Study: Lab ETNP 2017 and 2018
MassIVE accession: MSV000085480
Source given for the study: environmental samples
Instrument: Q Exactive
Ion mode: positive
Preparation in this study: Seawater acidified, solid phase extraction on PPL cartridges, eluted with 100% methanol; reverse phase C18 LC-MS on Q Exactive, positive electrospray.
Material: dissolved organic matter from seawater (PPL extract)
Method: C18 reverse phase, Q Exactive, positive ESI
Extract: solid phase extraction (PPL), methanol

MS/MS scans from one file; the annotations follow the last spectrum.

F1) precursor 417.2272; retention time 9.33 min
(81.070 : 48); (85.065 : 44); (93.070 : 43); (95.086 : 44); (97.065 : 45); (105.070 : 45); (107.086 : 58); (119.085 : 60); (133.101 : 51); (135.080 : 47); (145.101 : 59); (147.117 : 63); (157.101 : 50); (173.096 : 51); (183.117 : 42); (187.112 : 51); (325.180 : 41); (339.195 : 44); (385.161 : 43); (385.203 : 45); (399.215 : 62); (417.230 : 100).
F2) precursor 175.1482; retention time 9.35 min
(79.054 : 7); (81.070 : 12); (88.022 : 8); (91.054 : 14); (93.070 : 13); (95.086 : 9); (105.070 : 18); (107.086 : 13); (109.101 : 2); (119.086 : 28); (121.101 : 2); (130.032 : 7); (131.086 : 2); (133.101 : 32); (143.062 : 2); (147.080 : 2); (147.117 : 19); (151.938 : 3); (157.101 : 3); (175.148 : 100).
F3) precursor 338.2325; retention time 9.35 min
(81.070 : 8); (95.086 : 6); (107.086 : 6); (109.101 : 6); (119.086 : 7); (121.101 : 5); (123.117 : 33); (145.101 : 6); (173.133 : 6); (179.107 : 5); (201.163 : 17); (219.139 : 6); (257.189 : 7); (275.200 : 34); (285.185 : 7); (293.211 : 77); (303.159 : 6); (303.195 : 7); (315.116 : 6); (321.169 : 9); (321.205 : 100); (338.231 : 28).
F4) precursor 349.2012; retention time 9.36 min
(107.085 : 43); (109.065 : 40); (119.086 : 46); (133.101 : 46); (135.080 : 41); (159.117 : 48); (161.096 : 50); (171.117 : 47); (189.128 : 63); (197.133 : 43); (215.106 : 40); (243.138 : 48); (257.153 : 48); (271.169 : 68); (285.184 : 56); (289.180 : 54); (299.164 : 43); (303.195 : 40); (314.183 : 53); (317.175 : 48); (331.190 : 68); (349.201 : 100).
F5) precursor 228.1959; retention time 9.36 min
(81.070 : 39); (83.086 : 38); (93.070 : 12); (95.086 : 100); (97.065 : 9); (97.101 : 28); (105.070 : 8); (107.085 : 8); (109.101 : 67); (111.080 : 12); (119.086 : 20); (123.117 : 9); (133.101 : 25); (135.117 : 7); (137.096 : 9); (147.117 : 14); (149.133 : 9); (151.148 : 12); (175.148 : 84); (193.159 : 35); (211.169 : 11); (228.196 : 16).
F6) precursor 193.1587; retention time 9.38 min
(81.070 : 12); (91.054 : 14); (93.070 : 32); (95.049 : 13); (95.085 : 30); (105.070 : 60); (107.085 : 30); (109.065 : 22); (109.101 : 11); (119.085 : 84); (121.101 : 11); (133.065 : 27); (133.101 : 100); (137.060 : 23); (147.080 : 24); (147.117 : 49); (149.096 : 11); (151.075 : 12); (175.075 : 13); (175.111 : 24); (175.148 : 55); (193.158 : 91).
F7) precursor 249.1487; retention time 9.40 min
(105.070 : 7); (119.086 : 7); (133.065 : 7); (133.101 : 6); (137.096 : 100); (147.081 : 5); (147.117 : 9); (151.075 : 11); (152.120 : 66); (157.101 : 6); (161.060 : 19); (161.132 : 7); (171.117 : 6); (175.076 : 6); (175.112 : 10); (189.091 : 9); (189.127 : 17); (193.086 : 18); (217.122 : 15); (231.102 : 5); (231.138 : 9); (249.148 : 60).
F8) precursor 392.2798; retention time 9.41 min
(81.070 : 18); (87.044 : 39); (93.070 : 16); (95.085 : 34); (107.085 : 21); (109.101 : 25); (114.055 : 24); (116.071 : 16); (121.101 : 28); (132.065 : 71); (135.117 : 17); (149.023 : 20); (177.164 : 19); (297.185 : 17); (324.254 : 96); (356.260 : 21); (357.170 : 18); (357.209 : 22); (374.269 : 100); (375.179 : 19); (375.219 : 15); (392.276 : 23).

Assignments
F1 (417.2272): Composition C24H33O6+; not identified further. Estimated probability 1.00.
Fragment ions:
81.070 C6H9+
85.065 C5H9O+
93.070 C7H9+
95.086 C7H11+
97.065 C6H9O+
105.070 C8H9+
107.086 C8H11+
119.085 C9H11+
133.101 C10H13+
135.080 C9H11O+
145.101 C11H13+
147.117 C11H15+
157.101 C12H13+
173.096 C12H13O+
183.117 C14H15+
187.112 C13H15O+
325.180 C21H25O3+ (C3H8O3 lost)
339.195 C22H27O3+ (C2H6O3 lost)
385.203 C23H29O5+ (CH4O lost)
399.215 C24H31O5+ (H2O lost)
417.230 C24H33O6+ (precursor)
F2 (175.1482): Composition C13H19+; not identified further. May be an in-source fragment.
Fragment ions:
79.054 C6H7+ (C7H12 lost)
81.070 C6H9+ (C7H10 lost)
91.054 C7H7+ (C6H12 lost)
93.070 C7H9+ (C6H10 lost)
95.086 C7H11+ (C6H8 lost)
105.070 C8H9+ (C5H10 lost)
107.086 C8H11+ (C5H8 lost)
109.101 C8H13+ (C5H6 lost)
119.086 C9H11+ (C4H8 lost)
121.101 C9H13+ (C4H6 lost)
131.086 C10H11+ (C3H8 lost)
133.101 C10H13+ (C3H6 lost)
147.117 C11H15+ (C2H4 lost)
175.148 C13H19+ (precursor)
F3 (338.2325): Ion C19H32NO4+, likely [M+NH4]+ of C19H28O4; structure open. Estimated probability 0.98.
Fragment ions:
81.070 C6H9+
95.086 C7H11+
107.086 C8H11+
109.101 C8H13+
119.086 C9H11+
121.101 C9H13+
123.117 C9H15+
145.101 C11H13+ (C8H19NO4 lost)
173.133 C13H17+ (C6H15NO4 lost)
179.107 C11H15O2+ (C8H17NO2 lost)
201.163 C15H21+ (C4H11NO4 lost)
219.139 C14H19O2+ (C5H13NO2 lost)
257.189 C18H25O+ (CH7NO3 lost)
275.200 C18H27O2+ (CH5NO2 lost)
285.185 C19H25O2+ (2 H2O + NH3 lost)
293.211 C18H29O3+ (CH3NO lost)
303.195 C19H27O3+ (H2O + NH3 lost)
321.205 C19H29O4+ (NH3 lost)
338.231 C19H32NO4+ (precursor)
F4 (349.2012): Composition C20H29O5+; not identified further. Estimated probability 1.00.
Fragment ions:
107.085 C8H11+
109.065 C7H9O+
119.086 C9H11+
133.101 C10H13+
135.080 C9H11O+
159.117 C12H15+ (C8H14O5 lost)
161.096 C11H13O+ (C9H16O4 lost)
171.117 C13H15+ (C7H14O5 lost)
189.128 C13H17O+ (C7H12O4 lost)
197.133 C15H17+ (C5H12O5 lost)
215.106 C14H15O2+ (C6H14O3 lost)
243.138 C16H19O2+ (C4H10O3 lost)
257.153 C17H21O2+ (C3H8O3 lost)
271.169 C18H23O2+ (C2H6O3 lost)
285.184 C19H25O2+ (CH2O2 + H2O lost)
289.180 C18H25O3+ (C2H4O2 lost)
299.164 C19H23O3+ (CH6O2 lost)
303.195 C19H27O3+ (CH2O2 lost)
317.175 C19H25O4+ (CH4O lost)
331.190 C20H27O4+ (H2O lost)
349.201 C20H29O5+ (precursor)
F5 (228.1959): Composition C13H26NO2+; not identified further. Class: Fatty Acyls. Estimated probability 1.00.
Fragment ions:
81.070 C6H9+ (C7H17NO2 lost)
83.086 C6H11+ (C7H15NO2 lost)
93.070 C7H9+ (C6H17NO2 lost)
95.086 C7H11+ (C6H15NO2 lost)
97.065 C6H9O+ (C7H17NO lost)
97.101 C7H13+ (C6H13NO2 lost)
105.070 C8H9+ (C5H17NO2 lost)
107.085 C8H11+ (C5H15NO2 lost)
109.101 C8H13+ (C5H13NO2 lost)
111.080 C7H11O+ (C6H15NO lost)
119.086 C9H11+ (C4H15NO2 lost)
123.117 C9H15+ (C4H11NO2 lost)
133.101 C10H13+ (C3H13NO2 lost)
135.117 C10H15+ (C3H11NO2 lost)
147.117 C11H15+ (C2H11NO2 lost)
149.133 C11H17+ (C2H9NO2 lost)
151.148 C11H19+ (C2H7NO2 lost)
175.148 C13H19+ (2 H2O + NH3 lost)
193.159 C13H21O+ (H2O + NH3 lost)
211.169 C13H23O2+ (NH3 lost)
228.196 C13H26NO2+ (precursor)
F6 (193.1587): Composition C13H21O+; not identified further. May be an in-source fragment. Estimated probability 1.00.
Fragment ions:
81.070 C6H9+ (C7H12O lost)
91.054 C7H7+ (C6H14O lost)
93.070 C7H9+ (C6H12O lost)
95.049 C6H7O+ (C7H14 lost)
95.085 C7H11+ (C6H10O lost)
105.070 C8H9+ (C5H12O lost)
107.085 C8H11+ (C5H10O lost)
109.065 C7H9O+ (C6H12 lost)
109.101 C8H13+ (C5H8O lost)
119.085 C9H11+ (C4H10O lost)
121.101 C9H13+ (C4H8O lost)
133.101 C10H13+ (C3H8O lost)
147.117 C11H15+ (C2H6O lost)
149.096 C10H13O+ (C3H8 lost)
175.148 C13H19+ (H2O lost)
193.158 C13H21O+ (precursor)
F7 (249.1487): Composition C15H21O3+; not identified further.
Fragment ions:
105.070 C8H9+ (C7H12O3 lost)
119.086 C9H11+ (C6H10O3 lost)
133.065 C9H9O+ (C6H12O2 lost)
133.101 C10H13+ (C5H8O3 lost)
137.096 C9H13O+ (C6H8O2 lost)
147.081 C10H11O+ (C5H10O2 lost)
147.117 C11H15+ (C4H6O3 lost)
151.075 C9H11O2+ (C6H10O lost)
157.101 C12H13+ (C3H8O3 lost)
161.060 C10H9O2+ (C5H12O lost)
161.132 C12H17+ (C3H4O3 lost)
171.117 C13H15+ (C2H6O3 lost)
175.076 C11H11O2+ (C4H10O lost)
175.112 C12H15O+ (C3H6O2 lost)
189.091 C12H13O2+ (C3H8O lost)
189.127 C13H17O+ (C2H4O2 lost)
193.086 C11H13O3+ (C4H8 lost)
217.122 C14H17O2+ (CH4O lost)
231.138 C15H19O2+ (H2O lost)
249.148 C15H21O3+ (precursor)
F8 (392.2798): Composition C23H38NO4+; not identified further. Estimated probability 0.98.
Fragment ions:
81.070 C6H9+
87.044 C4H7O2+
93.070 C7H9+
95.085 C7H11+
107.085 C8H11+
109.101 C8H13+
114.055 C5H8NO2+
116.071 C5H10NO2+
121.101 C9H13+
132.065 C5H10NO3+
135.117 C10H15+
149.023 C8H5O3+
177.164 C13H21+
297.185 C20H25O2+ (C3H13NO2 lost)
324.254 C19H34NO3+ (C4H4O lost)
356.260 C23H34NO2+ (2 H2O lost)
374.269 C23H36NO3+ (H2O lost)
392.276 C23H38NO4+ (precursor)
